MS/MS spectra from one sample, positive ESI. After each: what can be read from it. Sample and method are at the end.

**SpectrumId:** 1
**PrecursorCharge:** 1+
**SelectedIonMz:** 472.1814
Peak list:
85.029 100 C4H5O2+
127.039 91 C6H7O3+
105.019 62 C3H5O4+
97.029 59 C5H5O2+
145.050 55 C6H9O4+
87.008 38 C3H3O3+
109.029 35 C6H5O2+
81.034 34 C5H5O+
69.034 32 C4H5O+
231.050 27 C9H11O7+
159.029 26 C6H7O5+
105.034 24 C7H5O+
99.045 21 C5H7O2+
55.019 12 C3H3O+
53.039 9 C4H5+
73.029 9 C3H5O2+
61.029 7 C2H5O2+
117.019 7 C4H5O4+
57.034 7 C3H5O+
249.061 7 C9H13O8+
213.040 6 C9H9O6+
123.044 6 C7H7O2+
//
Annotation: Ion C21H30NO11+, likely [M+NH4]+ of C21H26O11; structure open. CE 27.5.

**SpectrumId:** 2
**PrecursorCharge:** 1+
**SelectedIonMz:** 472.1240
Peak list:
206.045 100 C10H8NO4+
178.050 61 C9H8NO3+
105.034 33 C7H5O+
224.068 11 C11H12O5+•
207.065 10 C11H11O4+
81.034 9 C5H5O+
132.045 8 C8H6NO+
85.029 7 C4H5O2+
249.076 7 C13H13O5+
69.034 6 C4H5O+
70.066 6 C4H8N+
127.039 5 C6H7O3+
95.050 5 C6H7O+
97.029 5 C5H5O2+
109.029 5 C6H5O2+
176.047 5
91.055 4 C7H7+
175.039 4 C10H7O3+
207.138 4
147.044 4
119.049 3
86.097 3
//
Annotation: Composition C23H22NO10+; not identified further. Likely class: Organooxygen compounds. CE 27.5.

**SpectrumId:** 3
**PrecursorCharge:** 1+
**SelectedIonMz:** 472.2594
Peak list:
105.034 100 C7H5O+
247.181 61 C15H23N2O+
176.107 30 C11H14NO+
126.128 22 C8H16N+
350.222 10 C22H28N3O+
95.050 8 C6H7O+
472.259 7 precursor
134.060 5 C8H8NO+
72.081 4 C4H10N+
351.204 4
84.081 4 C5H10N+
53.039 3
91.055 3
81.071 3
79.055 3
254.081 2
105.070 2
248.184 2
55.055 2
162.091 2
//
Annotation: Ion C29H34N3O3+, likely [M+H]+ of C29H33N3O3; structure open. Likely class: Benzene and substituted derivatives. CE 27.5.
Structure candidates for C29H33N3O3 [M+H]+, most likely first: 12% O=C(NCCCCN(CCCCNC(=O)c1ccccc1)C(=O)c1ccccc1)c1ccccc1 (in silico) | 88% none of these

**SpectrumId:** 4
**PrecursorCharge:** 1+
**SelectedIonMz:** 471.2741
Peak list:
81.071 100 C6H9+
109.065 42 C7H9O+
471.275 39 precursor
145.101 32 C11H13+
159.117 29 C12H15+
157.101 26 C12H13+
79.055 25 C6H7+
131.086 23 C10H11+
105.070 23 C8H9+
119.086 22 C9H11+
107.086 21 C8H11+
135.081 20 C9H11O+
133.101 19 C10H13+
91.055 19 C7H7+
93.070 18 C7H9+
173.133 18 C13H17+
309.222 17 C22H29O+
351.232 17 C24H31O2+
243.175 16 C17H23O+
201.127 16 C14H17O+
143.086 15 C11H11+
185.133 15 C14H17+
//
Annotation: Composition C28H39O6+; not identified further. CE 27.5.

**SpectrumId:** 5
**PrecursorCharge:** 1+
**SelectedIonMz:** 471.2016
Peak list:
149.096 100 C10H13O+
121.101 56 C9H13+
81.071 48 C6H9+
93.070 46 C7H9+
107.086 45 C8H11+
105.070 45 C8H9+
453.338 44
119.086 37 C9H11+
91.055 31 C7H7+
95.086 30 C7H11+
159.117 27 C12H15+
79.055 26 C6H7+
145.101 26 C11H13+
133.101 25 C10H13+
453.192 25 C26H29O7+ loss of H2O
109.102 25 C8H13+
157.102 24 C12H13+
131.086 23 C10H11+
67.055 22 C5H7+
147.117 20 C11H15+
95.050 19 C6H7O+
69.071 18 C5H9+
//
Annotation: Composition C26H31O8+; not identified further. CE 27.5.

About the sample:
Organism listed for the study: Citrus trifoliata
Acquired on: Q Exactive
Project: Reference metabolome of Citrus trifoliata, several tissues, redundant spectra removed
